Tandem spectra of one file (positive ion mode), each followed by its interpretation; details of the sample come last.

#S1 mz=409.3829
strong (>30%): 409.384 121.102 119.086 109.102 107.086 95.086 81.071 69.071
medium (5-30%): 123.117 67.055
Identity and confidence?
Ion formula C30H49+; adduct and structure open. Confidence 1.00. Energy setting: 27.5.
Annotated peaks: 409.384 C30H49+ precursor; 123.117 C9H15+; 121.102 C9H13+; 119.086 C9H11+; 109.102 C8H13+; 107.086 C8H11+; 95.086 C7H11+; 81.071 C6H9+; 69.071 C5H9+; 67.055 C5H7+

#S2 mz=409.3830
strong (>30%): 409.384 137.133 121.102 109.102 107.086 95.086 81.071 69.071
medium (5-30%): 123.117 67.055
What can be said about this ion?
Ion formula C30H49+; adduct and structure open. Confidence 1.00. Energy setting: 27.5.
Annotated peaks: 409.384 C30H49+ precursor; 137.133 C10H17+; 123.117 C9H15+; 121.102 C9H13+; 109.102 C8H13+; 107.086 C8H11+; 95.086 C7H11+; 81.071 C6H9+; 69.071 C5H9+; 67.055 C5H7+

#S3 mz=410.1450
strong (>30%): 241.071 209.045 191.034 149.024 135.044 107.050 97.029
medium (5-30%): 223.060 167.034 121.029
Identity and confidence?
Ion formula probably C19H24NO9+. Confidence 0.63. Energy setting: 27.5.
Annotated peaks: 241.071 C11H13O6+; 223.060 C11H11O5+; 209.045 C10H9O5+; 191.034 C10H7O4+; 167.034 C8H7O4+; 149.024 C8H5O3+; 135.044 C8H7O2+; 121.029 C7H5O2+; 107.050 C7H7O+; 97.029 C5H5O2+

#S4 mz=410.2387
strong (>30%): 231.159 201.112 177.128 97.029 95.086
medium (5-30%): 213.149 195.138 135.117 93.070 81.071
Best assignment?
Ion C18H36NO9+, likely [M+NH4]+ of C18H32O9; structure open. Likely class: Fatty Acyls. Confidence 0.98. Energy setting: 27.5.
Annotated peaks: 231.159 C12H23O4+; 213.149 C12H21O3+; 201.112 C10H17O4+; 195.138 C12H19O2+; 177.128 C12H17O+; 135.117 C10H15+; 97.029 C5H5O2+; 95.086 C7H11+; 93.070 C7H9+; 81.071 C6H9+

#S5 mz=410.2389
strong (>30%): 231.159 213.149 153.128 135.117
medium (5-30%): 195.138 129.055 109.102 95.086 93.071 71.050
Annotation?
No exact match. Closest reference: 12:4+3O fatty acyl hexoside, O=C(O)CC1CCC(=O)C1CC=CCCOC1OC(CO)C(O)C(O)C1O ([M+NH4]+ 406.2072), shifted by +4.0313 (+H4). Ion C18H36NO9+, neutral C18H32O9. Treat the relationship as a lead only. Energy setting: 27.5.
Annotated peaks: 231.159 C12H23O4+; 213.149 C12H21O3+; 195.138 C12H19O2+; 153.128 C10H17O+; 135.117 C10H15+; 109.102 C8H13+; 95.086 C7H11+; 93.071 C7H9+; 71.050 C4H7O+

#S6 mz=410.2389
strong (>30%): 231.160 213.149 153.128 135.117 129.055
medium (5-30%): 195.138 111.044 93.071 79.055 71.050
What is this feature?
Ion C18H36NO9+, likely [M+NH4]+ of C18H32O9; structure open. Likely class: Fatty Acyls. Confidence 0.98. Energy setting: 27.5.
Annotated peaks: 231.160 C12H23O4+; 213.149 C12H21O3+; 195.138 C12H19O2+; 153.128 C10H17O+; 135.117 C10H15+; 129.055 C6H9O3+; 111.044 C6H7O2+; 93.071 C7H9+; 79.055 C6H7+; 71.050 C4H7O+

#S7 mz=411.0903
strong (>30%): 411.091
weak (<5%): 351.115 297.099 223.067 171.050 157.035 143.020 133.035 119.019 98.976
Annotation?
Not annotated. Energy setting: 27.5.

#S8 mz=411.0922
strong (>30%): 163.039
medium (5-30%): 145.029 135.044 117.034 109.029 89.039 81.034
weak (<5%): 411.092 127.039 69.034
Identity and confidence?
Ion formula C18H19O11+; adduct and structure open. Confidence 0.99. Energy setting: 27.5.
Annotated peaks: 411.092 C18H19O11+ precursor; 163.039 C9H7O3+; 145.029 C9H5O2+; 135.044 C8H7O2+; 127.039 C6H7O3+; 117.034 C8H5O+; 109.029 C6H5O2+; 89.039 C7H5+; 81.034 C5H5O+

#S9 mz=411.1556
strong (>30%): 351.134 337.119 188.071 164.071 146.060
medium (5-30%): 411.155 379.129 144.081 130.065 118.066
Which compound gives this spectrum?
Ion formula C22H23N2O6+; adduct and structure open. Confidence 0.95. Energy setting: 27.5.
Annotated peaks: 411.155 C22H23N2O6+ precursor; 379.129 C21H19N2O5+ (CH4O lost); 351.134 C20H19N2O4+ (C2H4O2 lost); 337.119 C19H17N2O4+ (C3H6O2 lost); 188.071 C11H10NO2+; 164.071 C9H10NO2+; 146.060 C9H8NO+; 144.081 C10H10N+; 130.065 C9H8N+; 118.066 C8H8N+

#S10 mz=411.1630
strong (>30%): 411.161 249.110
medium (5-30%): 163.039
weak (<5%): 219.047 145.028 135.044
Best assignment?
Ion C18H28NaO9+, likely [M+Na]+ of C18H28O9; structure open. Confidence 0.98. Energy setting: 27.5.
Annotated peaks: 411.161 C18H28NaO9+ precursor; 249.110 C12H18NaO4+; 163.039 C9H7O3+

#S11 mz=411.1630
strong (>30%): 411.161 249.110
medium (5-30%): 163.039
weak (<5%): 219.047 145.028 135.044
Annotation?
Ion C18H28NaO9+, likely [M+Na]+ of C18H28O9; structure open. Confidence 0.98. Energy setting: 27.5.
Annotated peaks: 411.161 C18H28NaO9+ precursor; 249.110 C12H18NaO4+; 163.039 C9H7O3+

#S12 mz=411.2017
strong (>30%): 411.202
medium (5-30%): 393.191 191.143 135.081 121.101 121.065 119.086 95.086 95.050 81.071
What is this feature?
Ion C21H31O8+, likely [M+H]+ of C21H30O8; structure open. Confidence 0.72. Energy setting: 27.5.
Annotated peaks: 411.202 C21H31O8+ precursor; 393.191 C21H29O7+ (H2O lost); 191.143 C13H19O+; 135.081 C9H11O+; 121.101 C9H13+; 121.065 C8H9O+; 119.086 C9H11+; 95.086 C7H11+; 95.050 C6H7O+; 81.071 C6H9+

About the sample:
Species named by the depositors: Osmanthus fragrans
Acquired on: Q Exactive
Data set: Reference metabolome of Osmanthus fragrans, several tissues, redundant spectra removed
